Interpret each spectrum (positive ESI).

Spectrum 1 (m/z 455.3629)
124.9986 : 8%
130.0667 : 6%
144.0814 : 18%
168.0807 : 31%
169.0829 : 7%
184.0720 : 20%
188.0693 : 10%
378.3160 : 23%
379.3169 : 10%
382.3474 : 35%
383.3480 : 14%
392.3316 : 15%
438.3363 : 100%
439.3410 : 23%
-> Ion C29H47N2O2+, likely [M+H]+ of C29H46N2O2; structure open. It comes off at 8.1 min.
Assigned peaks: 144.0814: C10H10N+; 168.0807: C12H10N+; 378.3160: C27H40N+; 382.3474: C27H44N+; 392.3316: C28H42N+; 438.3363: C29H44NO2+
Structure candidates for C29H46N2O2 [M+H]+, most likely first: CCCCCCCCCCCCCCCCCC1NC(C(=O)O)Cc2c1[nH]c1ccccc21 (in silico) (20%); not listed (80%)

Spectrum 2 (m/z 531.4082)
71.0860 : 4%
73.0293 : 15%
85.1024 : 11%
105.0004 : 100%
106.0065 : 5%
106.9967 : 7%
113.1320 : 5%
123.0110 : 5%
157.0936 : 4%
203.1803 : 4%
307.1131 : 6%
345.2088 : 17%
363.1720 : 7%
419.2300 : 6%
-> Ion C30H59O5S+, likely [M+H]+ of C30H58O5S; structure open. It comes off at 10.7 min.
Assigned peaks: 71.0860: C5H11+; 73.0293: C3H5O2+; 105.0004: C3H5O2S+; 106.9967: C2H3O5+; 113.1320: C8H17+; 123.0110: C3H7O3S+; 345.2088: C18H33O4S+
Structure candidates for C30H58O5S [M+H]+, most likely first: Didodecyl 3,3'-sulphinylbispropionate, CCCCCCCCCCCCOC(=O)CC[S+]([O-])CCC(=O)OCCCCCCCCCCCC (30%); CCCCCCCCCCCCOC(=O)CCSCCC(=O)OCCCCCCC(O)CCCCC (4%); CCCCCCCCCCCCOC(=O)CCSCC(O)C(=O)OCCCCCCCCCCCC (3%); CCCCCCCCCCCCOC(=O)CCSCCC(=O)OCCCCCCCCCCCCO (in silico) (3%); not listed (60%)

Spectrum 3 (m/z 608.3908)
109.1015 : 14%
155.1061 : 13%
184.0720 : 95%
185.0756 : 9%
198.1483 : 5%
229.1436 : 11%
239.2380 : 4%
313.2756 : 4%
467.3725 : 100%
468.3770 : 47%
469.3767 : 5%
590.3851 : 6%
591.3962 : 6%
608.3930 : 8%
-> The ion is C30H59NO9P+. It comes off at 7.7 min.
Assigned peaks: 109.1015: C8H13+; 155.1061: C9H15O2+; 198.1483: C11H20NO2+; 229.1436: C12H21O4+; 239.2380: C16H31O+; 467.3725: C28H51O5+; 590.3851: C30H57NO8P+; 608.3930: C30H59NO9P+ (precursor)

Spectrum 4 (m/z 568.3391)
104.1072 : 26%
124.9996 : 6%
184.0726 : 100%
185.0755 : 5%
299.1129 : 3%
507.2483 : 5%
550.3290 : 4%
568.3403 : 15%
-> Level 3: LPC 22:6 | C30H50NO7P | [M+H]+. Double-bond position and branching are not determined. It comes off at 6.3 min.
Assigned peaks: 104.1072: C5H14NO+; 124.9996: C2H6O4P+; 568.3403: C30H51NO7P+ (precursor)

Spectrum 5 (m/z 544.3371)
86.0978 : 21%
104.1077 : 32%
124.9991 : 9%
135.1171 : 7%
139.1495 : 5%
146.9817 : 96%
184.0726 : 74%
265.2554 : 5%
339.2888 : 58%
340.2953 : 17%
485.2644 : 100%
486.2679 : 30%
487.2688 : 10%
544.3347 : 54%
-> Ion C26H52NNaO7P+, likely [M+Na]+ of C26H52NO7P; structure open. It comes off at 6.7 min.
Assigned peaks: 104.1077: C5H14NO+; 135.1171: C10H15+; 146.9817: C2H5NaO4P+; 485.2644: C23H43NaO7P+; 544.3347: C26H52NNaO7P+ (precursor)

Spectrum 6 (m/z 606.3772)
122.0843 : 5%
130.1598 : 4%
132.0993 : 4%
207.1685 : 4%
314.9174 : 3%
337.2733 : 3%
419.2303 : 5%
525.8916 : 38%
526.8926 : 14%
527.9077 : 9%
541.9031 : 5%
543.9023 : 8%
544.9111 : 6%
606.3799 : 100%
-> Unknown. It comes off at 10.6 min.

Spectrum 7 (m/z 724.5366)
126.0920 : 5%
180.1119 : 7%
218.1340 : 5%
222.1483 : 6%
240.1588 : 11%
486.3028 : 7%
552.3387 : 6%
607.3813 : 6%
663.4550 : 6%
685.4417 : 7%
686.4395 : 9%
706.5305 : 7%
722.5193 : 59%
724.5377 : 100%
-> Unknown. It comes off at 10.5 min.

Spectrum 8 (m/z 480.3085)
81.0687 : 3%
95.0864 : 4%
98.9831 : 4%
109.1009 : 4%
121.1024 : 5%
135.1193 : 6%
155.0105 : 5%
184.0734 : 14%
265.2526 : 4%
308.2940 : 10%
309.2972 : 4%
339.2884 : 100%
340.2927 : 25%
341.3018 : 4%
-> The ion is C23H47NO7P+. It comes off at 6.7 min.
Assigned peaks: 109.1009: C8H13+; 155.0105: C3H8O5P+; 265.2526: C18H33O+; 308.2940: C20H38NO+; 339.2884: C21H39O3+

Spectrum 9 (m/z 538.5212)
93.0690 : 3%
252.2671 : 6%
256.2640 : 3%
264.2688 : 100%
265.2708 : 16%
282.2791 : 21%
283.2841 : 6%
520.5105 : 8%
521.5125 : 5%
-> Head-group and chain ions give ceramide: Cer 18:1;O2/16:0, C34H67NO3, [M+H]+. Double-bond positions are not determined. It comes off at 12.1 min.
Assigned peaks: 252.2671: C17H34N+; 264.2688: C18H34N+; 282.2791: C18H36NO+; 520.5105: C34H66NO2+

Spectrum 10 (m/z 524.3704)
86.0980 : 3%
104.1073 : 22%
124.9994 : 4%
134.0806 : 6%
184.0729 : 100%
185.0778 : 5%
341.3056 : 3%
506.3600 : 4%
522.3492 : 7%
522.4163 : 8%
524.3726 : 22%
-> LPC 18:0, C26H54NO7P, [M+H]+; lysophosphatidylcholine by its class-specific fragments. The spectrum gives chain length, not branching or attachment site. It comes off at 7.5 min.
Assigned peaks: 104.1073: C5H14NO+; 124.9994: C2H6O4P+; 134.0806: C5H12NO3+; 506.3600: C26H53NO6P+; 524.3726: C26H55NO7P+ (precursor)

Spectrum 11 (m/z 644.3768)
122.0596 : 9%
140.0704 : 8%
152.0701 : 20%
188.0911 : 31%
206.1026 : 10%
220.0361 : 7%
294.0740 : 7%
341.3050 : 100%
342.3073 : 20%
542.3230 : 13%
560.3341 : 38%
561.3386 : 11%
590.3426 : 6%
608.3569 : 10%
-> Ion C29H59NO12P+, likely [M+H]+ of C29H58NO12P; structure open. Likely class: Glycerophospholipids. It comes off at 6.9 min.
Assigned peaks: 122.0596: C7H8NO+; 140.0704: C7H10NO2+; 152.0701: C8H10NO2+; 188.0911: C8H14NO4+; 206.1026: C8H16NO5+; 220.0361: C7H11NO5P+; 294.0740: C10H17NO7P+; 341.3050: C21H41O3+; 542.3230: C28H49NO7P+; 560.3341: C28H51NO8P+; 608.3569: C29H55NO10P+
Structure candidates for C29H58NO12P [M+H]+, most likely first: CCCCCCCCCCCCCCCCCC(=O)OCC(O)COP(=O)(O)OCCNCC1(O)OCC(O)C(O)C1O (32%); CCCCCCCCCCCCCCCCCC(=O)OC(CO)COP(=O)(O)OCCNCC1(O)OCC(O)C(O)C1O (17%); not listed (51%)

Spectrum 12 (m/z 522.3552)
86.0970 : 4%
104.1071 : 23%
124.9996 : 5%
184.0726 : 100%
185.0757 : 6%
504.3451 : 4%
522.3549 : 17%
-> Level 3: LPC 18:1 | C26H52NO7P | [M+H]+. The chain is known only by its carbons and double bonds. It comes off at 6.7 min.
Assigned peaks: 104.1071: C5H14NO+; 124.9996: C2H6O4P+; 522.3549: C26H53NO7P+ (precursor)

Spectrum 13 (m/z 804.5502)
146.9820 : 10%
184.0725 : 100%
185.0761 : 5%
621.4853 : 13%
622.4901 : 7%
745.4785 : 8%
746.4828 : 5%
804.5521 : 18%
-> [M+H]+ of PC 38:7, C46H78NO8P. It comes off at 9.4 min.
Assigned peaks: 745.4785: C43H70O8P+; 804.5521: C46H79NO8P+ (precursor)

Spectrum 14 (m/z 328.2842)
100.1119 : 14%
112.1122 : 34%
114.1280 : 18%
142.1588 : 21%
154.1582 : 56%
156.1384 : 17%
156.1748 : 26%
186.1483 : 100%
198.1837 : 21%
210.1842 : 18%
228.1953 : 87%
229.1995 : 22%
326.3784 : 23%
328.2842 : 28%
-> The ion is C19H38NO3+. It comes off at 8.2 min.
Assigned peaks: 100.1119: C6H14N+; 112.1122: C7H14N+; 114.1280: C7H16N+; 142.1588: C9H20N+; 154.1582: C10H20N+; 156.1384: C9H18NO+; 156.1748: C10H22N+; 186.1483: C10H20NO2+; 210.1842: C13H24NO+; 228.1953: C13H26NO2+; 328.2842: C19H38NO3+ (precursor)

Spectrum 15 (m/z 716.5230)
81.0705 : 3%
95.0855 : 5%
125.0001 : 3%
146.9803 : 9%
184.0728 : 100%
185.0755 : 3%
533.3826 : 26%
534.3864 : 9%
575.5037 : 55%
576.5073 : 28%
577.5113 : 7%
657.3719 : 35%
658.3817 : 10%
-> The ion is C39H75NO8P+. Likely class: Glycerophospholipids. It comes off at 8.1 min.
Assigned peaks: 95.0855: C7H11+; 575.5037: C37H67O4+

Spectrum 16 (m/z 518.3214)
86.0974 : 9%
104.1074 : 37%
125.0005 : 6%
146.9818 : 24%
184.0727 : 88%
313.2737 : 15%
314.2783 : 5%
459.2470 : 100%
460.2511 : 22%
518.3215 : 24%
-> [M+Na]+ of C24H50NO7P. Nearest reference: LPC 16:0; the fit is partial. It comes off at 6.6 min.
Assigned peaks: 86.0974: C5H12N+; 104.1074: C5H14NO+; 146.9818: C2H5NaO4P+; 313.2737: C19H37O3+; 459.2470: C21H41NaO7P+

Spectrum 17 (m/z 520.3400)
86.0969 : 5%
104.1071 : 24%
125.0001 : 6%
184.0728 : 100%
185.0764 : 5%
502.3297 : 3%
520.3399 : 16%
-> Lipid: LPC 18:2 (C26H50NO7P, [M+H]+). It comes off at 6.3 min.
Assigned peaks: 86.0969: C5H12N+; 104.1071: C5H14NO+; 125.0001: C2H6O4P+; 520.3399: C26H51NO7P+ (precursor)

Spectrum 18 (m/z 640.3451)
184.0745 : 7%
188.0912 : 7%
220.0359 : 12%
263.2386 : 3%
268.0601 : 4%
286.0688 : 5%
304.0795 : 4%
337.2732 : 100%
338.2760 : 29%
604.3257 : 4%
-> Ion C29H55NO12P+, likely [M+H]+ of C29H54NO12P; structure open. It comes off at 6.0 min.
Assigned peaks: 188.0912: C8H14NO4+; 220.0359: C7H11NO5P+; 268.0601: C15H10NO4+; 286.0688: C8H17NO8P+; 337.2732: C21H37O3+
Structure candidates for C29H54NO12P [M+H]+, most likely first: CCCCCC=CCC=CCCCCCCCC(=O)OC(CO)COP(=O)(O)OCCNCC1(O)OCC(O)C(O)C1O (19%); CCCCCC=CCC=CCCCCCCCC(=O)OCC(O)COP(=O)(O)OCCNCC1(O)OCC(O)C(O)C1O (18%); not listed (63%)

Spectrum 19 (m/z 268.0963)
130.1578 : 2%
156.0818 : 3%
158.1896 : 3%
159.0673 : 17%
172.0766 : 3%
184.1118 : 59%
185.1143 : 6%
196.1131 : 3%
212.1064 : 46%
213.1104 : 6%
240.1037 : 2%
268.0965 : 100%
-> The ion is C16H14NO3+. It comes off at 5.6 min.
Assigned peaks: 159.0673: C10H9NO+•; 172.0766: C11H10NO+; 184.1118: C13H14N+; 196.1131: C14H14N+; 212.1064: C14H14NO+; 268.0965: C16H14NO3+ (precursor)

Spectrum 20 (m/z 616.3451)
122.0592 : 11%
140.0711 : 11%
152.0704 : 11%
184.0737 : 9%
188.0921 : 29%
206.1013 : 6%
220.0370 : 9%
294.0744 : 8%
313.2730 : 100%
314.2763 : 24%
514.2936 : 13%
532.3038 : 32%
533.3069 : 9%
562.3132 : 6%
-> Ion C27H55NO12P+, likely [M+H]+ of C27H54NO12P; structure open. It comes off at 6.3 min.
Assigned peaks: 122.0592: C7H8NO+; 140.0711: C7H10NO2+; 152.0704: C8H10NO2+; 188.0921: C8H14NO4+; 206.1013: C8H16NO5+; 220.0370: C7H11NO5P+; 313.2730: C19H37O3+; 514.2936: C26H45NO7P+; 532.3038: C26H47NO8P+; 562.3132: C27H49NO9P+
Structure candidates for C27H54NO12P [M+H]+, most likely first: CCCCCCCCCCCCCCCC(=O)OCC(O)COP(=O)(O)OCCNCC1(O)OCC(O)C(O)C1O (23%); CCCCCCCCCCCCCCCC(=O)OC(CO)COP(=O)(O)OCCNCC1(O)OCC(O)C(O)C1O (9%); not listed (68%)

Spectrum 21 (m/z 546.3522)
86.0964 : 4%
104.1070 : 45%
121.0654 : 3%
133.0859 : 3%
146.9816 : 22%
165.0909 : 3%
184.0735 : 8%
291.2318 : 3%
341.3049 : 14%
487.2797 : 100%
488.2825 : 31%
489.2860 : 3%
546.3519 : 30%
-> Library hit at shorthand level: LPC 18:0 | C26H54NO7P | [M+Na]+. It comes off at 7.3 min.
Assigned peaks: 86.0964: C5H12N+; 104.1070: C5H14NO+; 146.9816: C2H5NaO4P+; 341.3049: C21H41O3+; 487.2797: C23H45NaO7P+; 546.3519: C26H54NNaO7P+ (precursor)

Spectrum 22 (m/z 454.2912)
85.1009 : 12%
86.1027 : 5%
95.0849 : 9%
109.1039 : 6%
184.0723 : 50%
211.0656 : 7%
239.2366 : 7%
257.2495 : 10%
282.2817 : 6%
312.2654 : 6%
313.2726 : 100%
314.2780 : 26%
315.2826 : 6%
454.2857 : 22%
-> The ion is C21H45NO7P+. Likely class: Glycerophospholipids. It comes off at 6.4 min.
Assigned peaks: 85.1009: C6H13+; 95.0849: C7H11+; 239.2366: C16H31O+; 313.2726: C19H37O3+

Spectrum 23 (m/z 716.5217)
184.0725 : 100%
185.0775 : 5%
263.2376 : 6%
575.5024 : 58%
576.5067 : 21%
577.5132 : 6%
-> The ion is C39H75NO8P+. Likely class: Glycerophospholipids. It comes off at 8.6 min.
Assigned peaks: 263.2376: C18H31O+; 575.5024: C37H67O4+

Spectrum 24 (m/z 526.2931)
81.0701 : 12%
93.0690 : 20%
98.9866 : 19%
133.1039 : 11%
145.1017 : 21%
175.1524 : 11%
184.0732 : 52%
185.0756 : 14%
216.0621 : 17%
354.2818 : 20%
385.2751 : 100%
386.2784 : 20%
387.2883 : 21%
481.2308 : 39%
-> The ion is C27H45NO7P+. Likely class: Glycerophospholipids. It comes off at 6.3 min.
Assigned peaks: 81.0701: C6H9+; 93.0690: C7H9+; 145.1017: C11H13+; 216.0621: C5H15NO6P+; 385.2751: C25H37O3+; 387.2883: C25H39O3+

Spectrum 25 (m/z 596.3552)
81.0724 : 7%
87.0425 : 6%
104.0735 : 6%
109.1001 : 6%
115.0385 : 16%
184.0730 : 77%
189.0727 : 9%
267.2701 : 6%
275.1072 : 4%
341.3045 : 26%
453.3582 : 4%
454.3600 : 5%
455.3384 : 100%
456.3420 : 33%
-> The ion is C28H55NO10P+. It comes off at 7.5 min.
Assigned peaks: 115.0385: C5H7O3+; 275.1072: C19H15O2+; 341.3045: C21H41O3+; 453.3582: C27H49O5+; 455.3384: C26H47O6+

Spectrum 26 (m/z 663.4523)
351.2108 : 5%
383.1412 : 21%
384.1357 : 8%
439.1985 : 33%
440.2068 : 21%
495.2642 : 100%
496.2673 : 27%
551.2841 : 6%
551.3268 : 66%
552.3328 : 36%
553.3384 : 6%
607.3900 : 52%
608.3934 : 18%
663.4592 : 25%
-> Tris(2,4-di-tert-butylphenyl)phosphate, C42H63O4P, [M+H]+, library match (level 2). SMILES c1cc(OP(=O)(Oc2ccc(C(C)(C)C)cc2C(C)(C)C)Oc2ccc(C(C)(C)C)cc2C(C)(C)C)c(C(C)(C)C)cc1C(C)(C)C. It comes off at 12.0 min.
Assigned peaks: 383.1412: C22H24O4P+; 495.2642: C30H40O4P+; 551.3268: C34H48O4P+; 607.3900: C38H56O4P+; 663.4592: C42H64O4P+ (precursor)

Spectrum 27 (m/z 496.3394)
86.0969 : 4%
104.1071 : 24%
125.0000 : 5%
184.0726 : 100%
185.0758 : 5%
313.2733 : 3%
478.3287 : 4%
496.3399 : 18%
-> lysophosphatidylcholine; LPC 16:0; C24H50NO7P; [M+H]+. It comes off at 6.5 min.
Assigned peaks: 86.0969: C5H12N+; 104.1071: C5H14NO+; 125.0000: C2H6O4P+; 496.3399: C24H51NO7P+ (precursor)

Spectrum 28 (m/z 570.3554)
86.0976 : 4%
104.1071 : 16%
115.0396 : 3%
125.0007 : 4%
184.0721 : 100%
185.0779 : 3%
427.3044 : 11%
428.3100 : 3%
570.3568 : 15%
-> LPC 22:5, C30H52NO7P, [M+H]+; lysophosphatidylcholine by its class-specific fragments. The chain is known only by its carbons and double bonds. It comes off at 6.7 min.
Assigned peaks: 104.1071: C5H14NO+; 570.3568: C30H53NO7P+ (precursor)

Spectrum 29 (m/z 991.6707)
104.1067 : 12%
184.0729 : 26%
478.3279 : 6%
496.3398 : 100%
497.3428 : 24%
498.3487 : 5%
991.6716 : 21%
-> The ion is C48H101N2O14P2+. Likely class: Glycerophospholipids. It comes off at 6.6 min.
Assigned peaks: 104.1067: C5H14NO+; 478.3279: C24H49NO6P+; 991.6716: C48H101N2O14P2+ (precursor)

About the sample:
Instrument: impact
Preparation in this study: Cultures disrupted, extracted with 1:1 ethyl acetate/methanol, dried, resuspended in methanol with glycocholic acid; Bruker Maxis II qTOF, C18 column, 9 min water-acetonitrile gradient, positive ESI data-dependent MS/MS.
Run type: medium control
Setting: static 24-well plate, 37 C
Time: 72 h
Medium: Soothill artificial sputum medium
Dataset: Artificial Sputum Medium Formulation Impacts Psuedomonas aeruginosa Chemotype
